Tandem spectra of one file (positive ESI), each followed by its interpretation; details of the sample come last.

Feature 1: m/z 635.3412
[635.3412,100] [C34H51O11+ (precursor)]
[81.0340,87] [C5H5O+]
[91.0547,64] [C7H7+]
[79.0548,63] [C6H7+]
[67.0549,54] [C5H7+]
[81.0704,52] [C6H9+]
[93.0703,51] [C7H9+]
[105.0702,49] [C8H9+]
[95.0496,36] [C6H7O+]
[147.1165,33] [C11H15+]
[211.1324,33]
[119.0856,32] [C9H11+]
[207.1377,26] [C13H19O2+]
[55.0550,25] [C4H7+]
[95.0859,25] [C7H11+]
[83.0497,24] [C5H7O+]
[193.1221,23] [C12H17O2+]
[129.0698,23] [C10H9+]
Interpretation: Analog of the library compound (C=C1CCC2C(C)(COC3OC(COC(=O)CC(=O)O)C(O)C(O)C3O)CCCC2(C)C1CCC1=CCOC1=O); mass difference +68.0626, +C5H8. Ion C34H51O11+, neutral C34H50O11. Treat the relationship as a lead only. CE 27.5.

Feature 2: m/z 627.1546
[303.0496,100] [C15H11O7+]
[85.0290,12] [C4H5O2+]
[97.0289,4] [C5H5O2+]
[153.0181,4] [C7H5O4+]
[229.0494,4] [C13H9O4+]
[145.0495,3] [C6H9O4+]
[304.0530,3]
Interpretation: Quercetin 3-O-sophoroside, C27H30O17, [M+H]+, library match (level 2). SMILES O=c1c(OC2OC(CO)C(O)C(O)C2OC2OC(CO)C(O)C(O)C2O)c(-c2ccc(O)c(O)c2)oc2cc(O)cc(O)c12 Could also be O=c1c(OC2OC(CO)C(OC3OC(CO)C(O)C(O)C3O)C(O)C2O)c(-c2ccc(O)c(O)c2)oc2cc(O)cc(O)c12. Belongs to Phenylpropanoids and polyketides > Flavonoids. CE 27.5.

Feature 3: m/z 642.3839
[445.2944,100] [C27H41O5+]
[463.3049,32] [C27H43O6+]
[105.0702,17] [C8H9+]
[67.0549,17] [C5H7+]
[81.0705,15] [C6H9+]
[91.0547,15] [C7H7+]
[131.0855,14] [C10H11+]
[93.0703,13] [C7H9+]
[119.0857,12] [C9H11+]
[79.0548,11] [C6H7+]
[95.0860,11] [C7H11+]
[145.1010,9] [C11H13+]
[117.0701,8] [C9H9+]
[107.0858,8] [C8H11+]
[133.1011,7] [C10H13+]
[143.0854,6] [C11H11+]
[121.1014,6] [C9H13+]
[55.0550,6] [C4H7+]
Interpretation: C33H56NO11+; most likely C33H52O11 as [M+NH4]+. No structure assigned. Confidence 0.93. CE 27.5.

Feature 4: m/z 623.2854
[623.2853,100] [C36H39N4O6+ (precursor)]
[545.2544,51] [C34H33N4O3+]
[563.2639,12] [C34H35N4O4+]
[485.2335,7]
[429.2075,6]
[531.2385,5] [C33H31N4O3+]
[605.2755,5] [C36H37N4O5+]
[443.2248,4]
[472.2252,4]
[517.2628,4]
[459.2165,4] [C29H31O5+]
[473.2358,4]
[487.2511,4]
[477.2278,3]
[458.2494,3] [C33H32NO+]
[546.2586,3]
[503.2439,3]
[444.2375,2]
Interpretation: C36H39N4O6+; most likely C36H38N4O6 as [M+H]+. No structure assigned. Class: Tetrapyrroles and derivatives. Confidence 0.96. CE 27.5.
Structure candidates for C36H38N4O6 [M+H]+, most likely first: C=Cc1c(C)c2cc3nc(cc4nc(cc5[nH]c(cc1[nH]2)c(C)c5CCC(=O)O)C(CCC(=O)O)=C4C)C(C)=C3C(C)OC(C)=O (0.10); C=Cc1c(C)c2cc3nc(cc4nc(cc5[nH]c(cc1[nH]2)c(C)c5C(C)OC(C)=O)C(C)=C4CCC(=O)O)C(CCC(=O)O)=C3C (0.05); other (0.85)

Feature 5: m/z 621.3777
[147.0439,100] [C9H7O2+]
[439.3204,27] [C29H43O3+]
[95.0859,27] [C7H11+]
[165.0546,26] [C9H9O3+]
[119.0492,21] [C8H7O+]
[81.0704,19] [C6H9+]
[177.1638,19] [C13H21+]
[107.0857,18] [C8H11+]
[121.1012,18] [C9H13+]
[149.1322,18] [C11H17+]
[91.0547,17] [C7H7+]
[135.1167,16] [C10H15+]
[93.0703,14] [C7H9+]
[105.0701,14] [C8H9+]
[119.0856,13] [C9H11+]
[109.1013,12] [C8H13+]
[203.1793,12] [C15H23+]
[67.0549,11] [C5H7+]
Interpretation: C38H53O7+; most likely C38H52O7 as [M+H]+. No structure assigned. Confidence 0.94. CE 27.5.

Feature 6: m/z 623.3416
[443.2786,100] [C27H39O5+]
[461.2890,71] [C27H41O6+]
[81.0705,33] [C6H9+]
[67.0549,33] [C5H7+]
[351.2309,32]
[91.0547,31] [C7H7+]
[131.0855,27] [C10H11+]
[93.0703,27] [C7H9+]
[105.0702,26] [C8H9+]
[369.2418,25] [C24H33O3+]
[129.0699,24] [C10H9+]
[623.3414,22] [C33H51O11+ (precursor)]
[79.0548,22] [C6H7+]
[117.0700,19] [C9H9+]
[95.0859,18] [C7H11+]
[143.0853,18] [C11H11+]
[85.0289,18] [C4H5O2+]
[61.0292,17] [C2H5O2+]
Interpretation: Ion formula C33H51O11+; adduct and structure open. Confidence 0.97. CE 27.5.

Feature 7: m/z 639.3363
[81.0341,100] [C5H5O+]
[211.1326,79] [C12H19O3+]
[639.3367,69] [C33H51O12+ (precursor)]
[193.1222,46] [C12H17O2+]
[91.0547,29] [C7H7+]
[81.0705,29] [C6H9+]
[95.0496,29] [C6H7O+]
[267.1588,28] [C15H23O4+]
[79.0548,24] [C6H7+]
[67.0550,23] [C5H7+]
[495.2946,22] [C27H43O8+]
[105.0702,22] [C8H9+]
[83.0861,22] [C6H11+]
[85.0290,21] [C4H5O2+]
[83.0497,19] [C5H7O+]
[285.1697,18] [C15H25O5+]
[55.0550,18] [C4H7+]
[93.0703,18] [C7H9+]
Interpretation: Ion formula probably C33H51O12+. Confidence 0.81. CE 27.5.

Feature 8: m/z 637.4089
[147.0439,100] [C9H7O2+]
[165.0545,34] [C9H9O3+]
[95.0859,27] [C7H11+]
[455.3513,22] [C30H47O3+]
[107.0858,20] [C8H11+]
[81.0705,20] [C6H9+]
[119.0492,20] [C8H7O+]
[409.3459,18] [C29H45O+]
[121.1012,18] [C9H13+]
[135.1168,17] [C10H15+]
[149.1322,17] [C11H17+]
[203.1792,17] [C15H23+]
[91.0546,16] [C7H7+]
[93.0702,16] [C7H9+]
[177.1637,15] [C13H21+]
[109.1014,12] [C8H13+]
[119.0856,12] [C9H11+]
[133.1011,12] [C10H13+]
Interpretation: C39H57O7+; most likely C39H56O7 as [M+H]+. No structure assigned. Confidence 0.97. CE 27.5.

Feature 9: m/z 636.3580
[439.2686,100] [C24H39O7+]
[67.0549,52] [C5H7+]
[229.1432,51] [C12H21O4+]
[109.1014,47] [C8H13+]
[211.1326,32] [C12H19O3+]
[81.0341,30] [C5H5O+]
[285.1693,26] [C15H25O5+]
[193.1223,22] [C12H17O2+]
[81.0705,19] [C6H9+]
[173.1173,16] [C9H17O3+]
[91.0547,15] [C7H7+]
[83.0860,14] [C6H11+]
[267.1587,13] [C15H23O4+]
[421.2573,13]
[85.0290,13] [C4H5O2+]
[119.0856,12] [C9H11+]
[93.0703,11] [C7H9+]
[105.0702,11] [C8H9+]
Interpretation: C30H54NO13+; most likely C30H50O13 as [M+NH4]+. No structure assigned. Confidence 0.99. CE 27.5.

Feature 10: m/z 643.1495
[319.0443,100] [C15H11O8+]
[481.0971,19] [C21H21O13+]
[153.0180,7] [C7H5O4+]
[85.0289,6] [C4H5O2+]
[245.0442,4] [C13H9O5+]
[273.0388,4] [C14H9O6+]
Interpretation: [M+H]+ of C27H30O18: Myricetin 3,3'-digalactoside, O=c1c(OC2OC(CO)C(O)C(O)C2O)c(-c2cc(O)c(O)c(OC3OC(CO)C(O)C(O)C3O)c2)oc2cc(O)cc(O)c12, or an isomer much like it. Class: Flavonoids. Confidence 0.92. CE 27.5.

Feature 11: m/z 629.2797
[167.0702,100] [C9H11O3+]
[285.1334,11] [C14H21O6+]
[211.0963,11] [C11H15O4+]
[193.0858,6] [C11H13O3+]
[137.0596,5] [C8H9O2+]
[267.1228,3]
Interpretation: Ion formula C30H45O14+; adduct and structure open. Confidence 0.99. CE 27.5.

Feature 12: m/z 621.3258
[81.0340,100] [C5H5O+]
[621.3257,90] [C33H49O11+ (precursor)]
[211.1324,42]
[91.0547,40] [C7H7+]
[95.0496,40] [C6H7O+]
[81.0704,37] [C6H9+]
[193.1221,36] [C12H17O2+]
[67.0549,35] [C5H7+]
[79.0548,33] [C6H7+]
[105.0701,32] [C8H9+]
[93.0703,23] [C7H9+]
[119.0856,23] [C9H11+]
[109.0286,22] [C6H5O2+]
[55.0550,22] [C4H7+]
[83.0860,21] [C6H11+]
[147.1166,20] [C11H15+]
[85.0289,20] [C4H5O2+]
[95.0860,20] [C7H11+]
Interpretation: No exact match. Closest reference: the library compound, C=C1CCC2C(C)(COC3OC(COC(=O)CC(=O)O)C(O)C(O)C3O)CCCC2(C)C1CCC1=CCOC1=O ([M+H]+ 567.2800), shifted by +54.0470 (+C4H6). Formula C33H48O11, [M+H]+. The scaffold is a hypothesis. CE 27.5.

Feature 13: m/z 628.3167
[269.1743,100] [C15H25O4+]
[81.0704,19] [C6H9+]
[93.0703,15] [C7H9+]
[67.0549,13] [C5H7+]
[149.1324,13] [C11H17+]
[107.0858,8] [C8H11+]
[79.0548,6] [C6H7+]
[159.1166,6] [C12H15+]
[85.0289,6] [C4H5O2+]
[95.0859,5] [C7H11+]
[69.0706,5] [C5H9+]
[121.1012,5] [C9H13+]
[195.1378,4] [C12H19O2+]
[61.0291,4] [C2H5O2+]
[57.0343,4] [C3H5O+]
[91.0395,4]
[97.0652,4]
[91.0547,3]
Interpretation: C27H50NO15+; most likely C27H46O15 as [M+NH4]+. No structure assigned. Confidence 0.99. CE 27.5.

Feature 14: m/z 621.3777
[147.0439,100] [C9H7O2+]
[439.3204,27] [C29H43O3+]
[95.0859,27] [C7H11+]
[165.0546,26] [C9H9O3+]
[119.0492,21] [C8H7O+]
[81.0704,19] [C6H9+]
[177.1638,19] [C13H21+]
[107.0857,18] [C8H11+]
[121.1012,18] [C9H13+]
[149.1322,18] [C11H17+]
[91.0547,17] [C7H7+]
[135.1167,16] [C10H15+]
[93.0703,14] [C7H9+]
[105.0701,14] [C8H9+]
[119.0856,13] [C9H11+]
[109.1013,12] [C8H13+]
[203.1793,12] [C15H23+]
[67.0549,11] [C5H7+]
Interpretation: C38H53O7+; most likely C38H52O7 as [M+H]+. No structure assigned. Confidence 0.94. CE 27.5.

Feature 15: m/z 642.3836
[445.2944,100] [C27H41O5+]
[463.3048,23] [C27H43O6+]
[81.0704,19] [C6H9+]
[67.0550,19] [C5H7+]
[105.0701,18] [C8H9+]
[91.0547,17] [C7H7+]
[93.0703,16] [C7H9+]
[79.0549,15] [C6H7+]
[119.0856,15] [C9H11+]
[131.0856,15] [C10H11+]
[95.0859,14] [C7H11+]
[145.1011,10] [C11H13+]
[117.0700,9] [C9H9+]
[133.1011,9] [C10H13+]
[107.0858,8] [C8H11+]
[55.0550,8] [C4H7+]
[69.0706,8] [C5H9+]
[143.0853,7] [C11H11+]
Interpretation: C33H56NO11+; most likely C33H52O11 as [M+NH4]+. No structure assigned. Confidence 0.93. CE 27.5.

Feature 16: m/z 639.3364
[81.0340,100] [C5H5O+]
[211.1325,65] [C12H19O3+]
[639.3364,56] [C33H51O12+ (precursor)]
[193.1221,39] [C12H17O2+]
[95.0496,30] [C6H7O+]
[81.0704,28] [C6H9+]
[91.0547,28] [C7H7+]
[67.0549,26] [C5H7+]
[79.0548,26] [C6H7+]
[85.0289,26] [C4H5O2+]
[83.0497,23] [C5H7O+]
[105.0701,23] [C8H9+]
[83.0861,21] [C6H11+]
[93.0703,21] [C7H9+]
[119.0857,20] [C9H11+]
[267.1588,19] [C15H23O4+]
[109.0286,19] [C6H5O2+]
[495.2943,18] [C27H43O8+]
Interpretation: Ion formula probably C33H51O12+. Confidence 0.81. CE 27.5.

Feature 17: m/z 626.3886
[67.0549,100] [C5H7+]
[69.0706,96] [C5H9+]
[81.0704,93] [C6H9+]
[283.1536,92] [C15H23O5+]
[93.0703,89] [C7H9+]
[79.0548,78] [C6H7+]
[91.0546,71] [C7H7+]
[95.0859,59] [C7H11+]
[105.0702,57] [C8H9+]
[349.2368,52] [C21H33O4+]
[119.0856,52] [C9H11+]
[55.0550,48] [C4H7+]
[163.1115,47] [C11H15O+]
[557.3462,46]
[291.1951,43] [C18H27O3+]
[275.2001,39] [C18H27O2+]
[107.0857,38] [C8H11+]
[109.1014,38] [C8H13+]
Interpretation: C33H56NO10+; most likely C33H52O10 as [M+NH4]+. No structure assigned. Confidence 0.96. CE 27.5.

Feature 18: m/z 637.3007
[637.3010,100] [C37H41N4O6+ (precursor)]
[545.2538,54] [C34H33N4O3+]
[605.2751,45] [C36H37N4O5+]
[535.2706,17] [C33H35N4O3+]
[573.2485,14] [C35H33N4O4+]
[503.2432,13]
[485.2358,8]
[421.2375,8] [C27H33O4+]
[429.2072,7]
[517.2612,6] [C33H33N4O2+]
[476.2180,5] [C27H30N3O5+]
[459.2187,5]
[461.1916,5] [C35H25O+]
[472.2288,4] [C33H30NO2+]
[563.2654,4] [C34H35N4O4+]
[488.2194,4] [C28H30N3O5+]
[443.2265,4]
[406.2169,4] [C29H28NO+]
Interpretation: C37H41N4O6+; most likely C37H40N4O6 as [M+H]+. No structure assigned. Class: Tetrapyrroles and derivatives. Confidence 0.94. CE 27.5.
Structure candidates for C37H40N4O6 [M+H]+, most likely first: C=Cc1c(C)c2cc3nc(c(CC(=O)OC)c4nc(cc5[nH]c(cc1[nH]2)c(C)c5CC)C(C)=C4C(=O)OC)C(=CCC(=O)OC)C3C (0.26); C=Cc1c(C)c2cc3nc(c(CCC(=O)OC)c4nc(cc5[nH]c(cc1[nH]2)c(C)c5CC)C(C)=C4C(=O)OC)C(CCC(=O)O)=C3C (0.03); other (0.71)

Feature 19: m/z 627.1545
[303.0494,100] [C15H11O7+]
[465.1024,9] [C21H21O12+]
[85.0289,7] [C4H5O2+]
[229.0491,3]
Interpretation: [M+H]+ of C27H30O17: Quercetin 3-O-sophoroside, O=c1c(OC2OC(CO)C(O)C(O)C2OC2OC(CO)C(O)C(O)C2O)c(-c2ccc(O)c(O)c2)oc2cc(O)cc(O)c12, or an isomer much like it. Confidence 0.96. CE 27.5.
Structure candidates for C27H30O17 [M+H]+, most likely first: q-Gal-glu, O=c1c(OC2OC(CO)C(O)C(O)C2O)c(-c2ccc(O)c(O)c2)oc2cc(OC3OC(CO)C(O)C(O)C3O)cc(O)c12 (0.24); Quercetin 3-gentiobioside, O=c1c(OC2OC(COC3OC(CO)C(O)C(O)C3O)C(O)C(O)C2O)c(-c2ccc(O)c(O)c2)oc2cc(O)cc(O)c12 (0.07); Quercetin 3-O-sophoroside, O=c1c(OC2OC(CO)C(O)C(O)C2OC2OC(CO)C(O)C(O)C2O)c(-c2ccc(O)c(O)c2)oc2cc(O)cc(O)c12 (0.07); Quercetin-3,4'-O-di-beta-glucoside, O=c1c(OC2OC(CO)C(O)C(O)C2O)c(-c2ccc(OC3OC(CO)C(O)C(O)C3O)c(O)c2)oc2cc(O)cc(O)c12 (0.04); Quercetin 3-beta-laminaribioside, O=c1c(OC2OC(CO)C(O)C(OC3OC(CO)C(O)C(O)C3O)C2O)c(-c2ccc(O)c(O)c2)oc2cc(O)cc(O)c12 (0.04); other (0.54)

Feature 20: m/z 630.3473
[189.1272,100] [C13H17O+]
[227.1275,48] [C12H19O4+]
[353.1591,35] [C18H25O7+]
[163.1116,32] [C11H15O+]
[147.1167,30] [C11H15+]
[145.1010,29] [C11H13+]
[105.0701,24] [C8H9+]
[371.1694,23] [C18H27O8+]
[107.0857,22] [C8H11+]
[119.0856,20] [C9H11+]
[209.1167,20] [C12H17O3+]
[93.0703,19] [C7H9+]
[191.1064,19] [C12H15O2+]
[121.1012,18] [C9H13+]
[207.1377,17] [C13H19O2+]
[81.0704,15] [C6H9+]
[85.0289,15] [C4H5O2+]
[169.0858,15] [C9H13O3+]
Interpretation: Ion formula C31H52NO12+; adduct and structure open. Confidence 0.91. CE 27.5.

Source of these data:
Study organism: Quercus aliena var. acutiserrata
Instrument: Q Exactive
Dataset: Reference metabolome of Quercus aliena var. acutiserrata, several tissues, redundant spectra removed
